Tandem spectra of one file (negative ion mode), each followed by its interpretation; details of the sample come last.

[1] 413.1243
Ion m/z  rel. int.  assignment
151.0401  999  C8H7O3-
123.0089  455
202.0634  382  C12H10O3-•
263.0557  272
413.1238  226  C22H21O8- precursor
229.0505  223  C13H9O4-
261.0764  221
61.9884  198
337.1077  182
201.0554  176  C12H9O3-
173.0245  166
217.0863  164
125.0250  140  C6H5O3-
351.1232  131
Which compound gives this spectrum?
Ion formula C22H21O8-; adduct and structure open. (p = 0.99). Collision energy 27.5.

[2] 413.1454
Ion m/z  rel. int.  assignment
59.0138  999  C2H3O2-
149.0607  123  C9H9O2-
185.1181  99  C10H17O3-
134.0374  87
73.0295  75  C3H5O2-
85.0295  68  C4H5O2-
101.0244  62  C4H5O3-
71.0138  57  C3H3O2-
167.0347  38
293.1029  38
209.0459  34
Identity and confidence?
Ion C19H25O10-, likely [M-H]- of C19H26O10; structure open. (p = 0.82). Collision energy 27.5.

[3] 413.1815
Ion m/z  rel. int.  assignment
59.0138  999  C2H3O2-
Best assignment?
Ion formula C20H29O9-; adduct and structure open. (p = 0.99). Collision energy 27.5.

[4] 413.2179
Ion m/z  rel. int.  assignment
59.0138  999  C2H3O2-
Best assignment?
Ion C21H33O8-, likely [M-H]- of C21H34O8; structure open. (p = 0.97). Collision energy 27.5.
Ranked candidates for C21H34O8 [M-H]-: 10% CC(=O)OC1C(OC(C)CCC2C(C)=CC(=O)CC2(C)C)OC(CO)C(O)C1O (in silico); 90% other

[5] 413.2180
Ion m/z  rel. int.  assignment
59.0138  999  C2H3O2-
85.0295  61  C4H5O2-
Best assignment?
Ion formula C21H33O8-; adduct and structure open. (p = 1.00). Collision energy 27.5.

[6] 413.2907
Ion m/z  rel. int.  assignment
59.0138  999  C2H3O2-
What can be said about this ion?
Ion formula C23H41O6-; adduct and structure open. (p = 0.98). Collision energy 27.5.

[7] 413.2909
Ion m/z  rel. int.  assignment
59.0138  999  C2H3O2-
What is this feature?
Ion formula C23H41O6-; adduct and structure open. (p = 0.98). Collision energy 27.5.

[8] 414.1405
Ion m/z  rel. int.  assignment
125.0245  999  C6H5O3-
149.0244  114  C8H5O3-
208.0979  79  C11H14NO3-
414.1407  79  C18H24NO10- precursor
126.0561  75  C6H8NO2-
57.0345  72  C3H5O-
252.0874  58
287.0773  54  C12H15O8-
151.0402  41  C8H7O3-
126.0279  32
83.0139  31
What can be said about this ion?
Ion formula probably C18H24NO10-. (p = 0.61). Collision energy 27.5.

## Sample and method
Organism listed for the study: Zanthoxylum armatum
Instrument: Q Exactive
Study: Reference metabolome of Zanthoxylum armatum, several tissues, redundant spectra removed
